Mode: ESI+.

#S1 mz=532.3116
83.0861 5 [C6H11+] / 89.0602 7 [C4H9O2+] / 117.0549 100 [C5H9O3+] / 121.0650 11 [C8H9O+] / 147.0441 34 [C9H7O2+] /
161.0809 8 [C7H13O4+] / 165.0910 6 [C10H13O2+] / 183.1380 6 [C11H19O2+] / 231.1379 32 [C15H19O2+] / 275.1641 20 [C17H23O3+] /
319.1903 8 / 363.2170 8 / 497.2683 19 / 532.3159 7 [C26H46NO10+ precursor]
Result: Likely formula C26H42O10 ([M+NH4]+, ion C26H46NO10+). Observed at 528 s.

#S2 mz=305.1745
107.0859 22 [C8H11+] / 157.1010 22 [C12H13+] / 185.1324 22 [C14H17+] / 191.1064 21 [C12H15O2+] / 213.1274 23 [C15H17O+] /
227.1071 24 [C15H15O2+] / 227.1429 31 [C16H19O+] / 245.1175 29 [C15H17O3+] / 245.1539 39 [C16H21O2+] / 255.1381 22 [C17H19O2+] /
259.1695 30 [C17H23O2+] / 273.1487 31 [C17H21O3+] / 287.1642 50 [C18H23O3+] / 305.1743 100 [C18H25O4+ precursor]
Result: The ion is C18H25O4+. Observed at 528 s.

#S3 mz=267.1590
95.0860 42 [C7H11+] / 119.0858 51 [C9H11+] / 133.1013 55 / 147.1169 55 [C11H15+] / 161.1325 58 [C12H17+] /
175.1118 52 [C12H15O+] / 189.1275 83 [C13H17O+] / 207.1379 100 [C13H19O2+] / 217.1224 57 [C14H17O2+] / 221.1535 59 [C14H21O2+] /
231.1380 42 [C15H19O2+] / 235.1328 87 [C14H19O3+] / 249.1489 78 [C15H21O3+] / 267.1579 71 [C15H23O4+ precursor]
Result: The ion is C15H23O4+. Observed at 529 s.

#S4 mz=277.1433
157.1012 18 [C12H13+] / 171.1166 18 [C13H15+] / 175.1118 16 [C12H15O+] / 189.1273 14 [C13H17O+] / 190.0988 19 [C12H14O2+•] /
193.0496 100 [C10H9O4+] / 199.1118 30 [C14H15O+] / 203.1068 18 [C13H15O2+] / 217.1225 57 [C14H17O2+] / 231.1379 19 [C15H19O2+] /
245.1173 29 [C15H17O3+] / 259.1330 25 [C16H19O3+] / 259.1691 22 / 277.1433 80 [C16H21O4+ precursor]
Result: The ion is C16H21O4+. Observed at 530 s.

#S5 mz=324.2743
101.0965 31 [C6H13O+] / 115.0757 13 [C6H11O2+] / 115.1120 65 [C7H15O+] / 117.0913 100 [C6H13O2+] / 173.1537 99 [C10H21O2+] /
175.1330 27 [C9H19O3+] / 191.1640 9 [C10H23O3+] / 229.1224 10 / 275.1277 9 / 289.1432 12 /
289.1794 15 / 307.1534 9 / 307.1901 14 / 307.2477 79 [C16H35O5+]
Result: Likely formula C16H34O5 ([M+NH4]+, ion C16H38NO5+). Likely class: Organooxygen compounds. Observed at 530 s.
Possible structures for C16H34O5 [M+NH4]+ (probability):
- CCCCOCC(C)OCC(C)OCC(C)OCC(C)O (0.45)
- 3-[3-[3-(3-butoxypropoxy)propoxy]propoxy]propan-1-ol, CCCCOCCCOCCCOCCCOCCCO (0.16)
- 2-[2-[2-(2-butoxypropoxy)propoxy]propoxy]propan-1-ol, CCCCOC(C)COC(C)COC(C)COC(C)CO (0.04)
- other (0.35)

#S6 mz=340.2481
81.0705 16 [C6H9+] / 83.0861 25 [C6H11+] / 93.0704 20 [C7H9+] / 95.0860 18 [C7H11+] / 97.0288 48 [C5H5O2+] /
97.1016 11 [C7H13+] / 107.0858 20 [C8H11+] / 121.1014 16 / 149.1325 43 [C11H17+] / 167.1430 18 [C11H19O+] /
245.1539 12 [C16H21O2+] / 281.1746 100 [C16H25O4+] / 305.1751 16 / 340.2497 57 [C19H34NO4+ precursor]
Result: The ion is C19H34NO4+. Observed at 530 s.

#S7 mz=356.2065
83.0861 8 [C6H11+] / 97.1016 8 [C7H13+] / 111.0808 8 [C7H11O+] / 117.0549 49 [C5H9O3+] / 121.0650 8 [C8H9O+] /
129.0911 16 [C7H13O2+] / 139.1117 10 [C9H15O+] / 157.1222 7 [C9H17O2+] / 177.0546 20 [C10H9O3+] / 209.0807 7 [C11H13O4+] /
237.0757 11 / 261.1484 53 [C16H21O3+] / 321.1696 100 [C18H25O5+] / 321.2062 30
Result: Likely formula C18H26O6 ([M+NH4]+, ion C18H30NO6+). Observed at 531 s.

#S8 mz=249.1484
119.0858 26 [C9H11+] / 133.1012 25 / 145.1012 23 [C11H13+] / 161.0961 26 [C11H13O+] / 171.1168 23 [C13H15+] /
175.0754 26 [C11H11O2+] / 175.1118 27 [C12H15O+] / 189.0910 29 [C12H13O2+] / 189.1274 67 [C13H17O+] / 203.1431 43 [C14H19O+] /
217.0862 27 / 217.1219 31 [C14H17O2+] / 231.1378 59 [C15H19O2+] / 249.1472 100 [C15H21O3+ precursor]
Result: The ion is C15H21O3+. Observed at 532 s.

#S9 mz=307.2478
101.0965 18 [C6H13O+] / 115.1120 85 [C7H15O+] / 117.0912 100 [C6H13O2+] / 121.0650 25 [C8H9O+] / 135.0804 19 /
159.1169 17 [C12H15+] / 173.1537 94 [C10H21O2+] / 187.1118 17 / 229.1227 20 / 229.1582 16 /
247.1325 22 / 275.1637 16 / 289.1791 27 / 307.2480 17 [C16H35O5+ precursor]
Result: Likely formula C16H34O5 ([M+H]+, ion C16H35O5+). Observed at 532 s.
Possible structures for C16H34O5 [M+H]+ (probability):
- CCCCOCC(C)OCC(C)OCC(C)OCC(C)O (0.09)
- 2-[2-[2-(2-butoxypropoxy)propoxy]propoxy]propan-1-ol, CCCCOC(C)COC(C)COC(C)COC(C)CO (0.04)
- other (0.87)

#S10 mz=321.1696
81.0705 65 [C6H9+] / 95.0859 30 [C7H11+] / 107.0859 24 [C8H11+] / 117.0548 50 [C5H9O3+] / 121.0650 26 [C8H9O+] /
121.1013 23 / 123.1170 56 [C9H15+] / 177.0546 47 [C10H9O3+] / 201.1272 24 [C14H17O+] / 243.1382 31 [C16H19O2+] /
261.1486 89 [C16H21O3+] / 303.1589 31 [C18H23O4+] / 303.1953 37 / 321.1679 100 [C18H25O5+ precursor]
Result: The ion is C18H25O5+. Observed at 532 s.

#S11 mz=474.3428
83.0861 16 [C6H11+] / 87.0446 16 [C4H7O2+] / 89.0602 100 / 117.0549 23 [C5H9O3+] / 121.0650 26 [C8H9O+] /
133.0650 28 [C9H9O+] / 133.0860 74 / 147.0804 62 [C10H11O+] / 161.0960 39 [C11H13O+] / 175.1116 21 [C12H15O+] /
191.1066 16 [C12H15O2+] / 245.1898 26 [C17H25O+] / 289.2161 45 / 439.3059 24 [C25H43O6+]
Result: Likely formula C25H44O7 ([M+NH4]+, ion C25H48NO7+). Observed at 533 s.

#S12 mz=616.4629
87.0447 5 [C4H7O2+] / 97.0651 4 [C6H9O+] / 99.0809 6 [C6H11O+] / 101.0965 5 [C6H13O+] / 115.0756 20 [C6H11O2+] /
117.0548 9 [C5H9O3+] / 117.0913 100 [C6H13O2+] / 131.0704 18 [C6H11O3+] / 145.0860 12 [C7H13O3+] / 175.1330 45 [C9H19O3+] /
233.1747 16 [C12H25O4+] / 291.2162 4 [C15H31O5+]
Result: [M+NH4]+ of C30H62O11: PPG (10), CC(O)COC(C)COC(C)COC(C)COC(C)COC(C)COC(C)COC(C)COC(C)COC(C)CO, or an isomer much like it. Likely class: Organooxygen compounds. Observed at 534 s.
Possible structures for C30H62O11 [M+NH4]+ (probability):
- PPG (10), CC(O)COC(C)COC(C)COC(C)COC(C)COC(C)COC(C)COC(C)COC(C)COC(C)CO (0.46)
- CC(O)COC(C)COC(C)COC(C)COC(C)COCC(C)OCC(C)OCC(C)OCC(C)OCC(C)O (0.10)
- other (0.44)

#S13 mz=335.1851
95.0860 34 [C7H11+] / 107.0858 30 [C8H11+] / 119.0858 30 [C9H11+] / 229.1586 32 [C16H21O+] / 243.1383 31 [C16H19O2+] /
257.1542 54 [C17H21O2+] / 261.1491 30 [C16H21O3+] / 275.1648 35 [C17H23O3+] / 285.1489 31 [C18H21O3+] / 289.1804 33 [C18H25O3+] /
303.1595 36 [C18H23O4+] / 317.1747 51 [C19H25O4+] / 317.2115 31 / 335.1842 100 [C19H27O5+ precursor]
Result: The ion is C19H27O5+. Observed at 534 s.

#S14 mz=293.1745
145.1012 44 [C11H13+] / 159.1169 47 [C12H15+] / 173.0962 48 [C12H13O+] / 173.1325 45 / 187.1117 52 [C13H15O+] /
201.1274 41 [C14H17O+] / 215.1073 40 [C14H15O2+] / 215.1429 64 [C15H19O+] / 233.1175 52 [C14H17O3+] / 233.1540 78 [C15H21O2+] /
247.1697 58 [C16H23O2+] / 261.1488 61 / 275.1645 88 [C17H23O3+] / 293.1748 100 [C17H25O4+ precursor]
Result: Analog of parthenolide (C=C1C(=O)OC2C1CCC(C)=CCCC1(C)OC21); mass difference +44.0262, +C2H4O. 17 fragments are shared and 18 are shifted. So [M+H]+ of C17H24O4. Treat the relationship as a lead only. Observed at 534 s.

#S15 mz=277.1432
157.1012 28 [C12H13+] / 171.1167 28 [C13H15+] / 175.1116 21 [C12H15O+] / 193.0495 82 [C10H9O4+] / 199.1117 46 [C14H15O+] /
203.1068 29 [C13H15O2+] / 217.1223 71 [C14H17O2+] / 227.1065 21 [C15H15O2+] / 231.1380 45 [C15H19O2+] / 231.1737 23 /
245.1173 33 [C15H17O3+] / 259.1328 53 [C16H19O3+] / 259.1689 34 / 277.1431 100 [C16H21O4+ precursor]
Result: The ion is C16H21O4+. Observed at 536 s.

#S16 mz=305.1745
107.0858 23 [C8H11+] / 145.1012 23 [C11H13+] / 157.1011 22 [C12H13+] / 171.1168 23 [C13H15+] / 213.1272 25 [C15H17O+] /
227.1073 23 [C15H15O2+] / 227.1427 31 [C16H19O+] / 245.1172 28 [C15H17O3+] / 245.1536 41 [C16H21O2+] / 259.1693 31 [C17H23O2+] /
273.1485 31 [C17H21O3+] / 287.1639 50 [C18H23O3+] / 287.2001 24 / 305.1740 100 [C18H25O4+ precursor]
Result: The ion is C18H25O4+. Observed at 536 s.

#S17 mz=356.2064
83.0861 7 [C6H11+] / 111.0807 6 [C7H11O+] / 117.0548 57 [C5H9O3+] / 121.0650 9 [C8H9O+] / 129.0911 13 [C7H13O2+] /
139.1117 6 [C9H15O+] / 165.0910 6 [C10H13O2+] / 177.0546 22 [C10H9O3+] / 205.1222 11 [C13H17O2+] / 237.0756 9 /
261.1484 45 [C16H21O3+] / 265.1433 12 [C15H21O4+] / 321.1703 100 [C18H25O5+] / 321.2061 22
Result: The ion is C18H30NO6+. Observed at 537 s.

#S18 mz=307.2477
97.1017 10 [C7H13+] / 101.0966 8 [C6H13O+] / 115.1120 82 [C7H15O+] / 117.0913 78 [C6H13O2+] / 121.0650 9 [C8H9O+] /
135.0806 7 / 173.1537 100 [C10H21O2+] / 175.1335 5 [C9H19O3+] / 229.1223 5 / 247.1330 7 /
275.1621 5 / 289.1436 6 / 289.1793 9 / 307.2486 11 [C16H35O5+ precursor]
Result: Likely formula C16H34O5 ([M+H]+, ion C16H35O5+). Observed at 538 s.
Possible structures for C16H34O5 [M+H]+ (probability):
- CCCCOCC(C)OCC(C)OCC(C)OCC(C)O (0.09)
- 2-[2-[2-(2-butoxypropoxy)propoxy]propoxy]propan-1-ol, CCCCOC(C)COC(C)COC(C)COC(C)CO (0.04)
- other (0.87)

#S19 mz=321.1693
81.0705 50 [C6H9+] / 95.0859 30 [C7H11+] / 117.0549 55 [C5H9O3+] / 121.0650 36 [C8H9O+] / 123.1170 40 [C9H15+] /
177.0547 45 [C10H9O3+] / 187.1119 28 [C13H15O+] / 201.1273 29 [C14H17O+] / 243.1382 40 [C16H19O2+] / 261.1487 86 [C16H21O3+] /
275.1644 29 [C17H23O3+] / 303.1590 36 [C18H23O4+] / 303.1954 42 / 321.1679 100 [C18H25O5+ precursor]
Result: The ion is C18H25O5+. Observed at 538 s.

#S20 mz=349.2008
95.0860 37 [C7H11+] / 107.0858 37 [C8H11+] / 117.0549 31 [C5H9O3+] / 119.0857 38 [C9H11+] / 121.1014 39 /
133.1012 32 / 145.1013 31 [C11H13+] / 271.1693 50 [C18H23O2+] / 285.1851 43 [C19H25O2+] / 299.1644 36 [C19H23O3+] /
303.1955 41 [C19H27O3+] / 317.1750 39 [C19H25O4+] / 331.1902 68 [C20H27O4+] / 349.1997 100 [C20H29O5+ precursor]
Result: The ion is C20H29O5+. Observed at 539 s.

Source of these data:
Source given for the study: environmental samples
Acquired on: Q Exactive
Preparation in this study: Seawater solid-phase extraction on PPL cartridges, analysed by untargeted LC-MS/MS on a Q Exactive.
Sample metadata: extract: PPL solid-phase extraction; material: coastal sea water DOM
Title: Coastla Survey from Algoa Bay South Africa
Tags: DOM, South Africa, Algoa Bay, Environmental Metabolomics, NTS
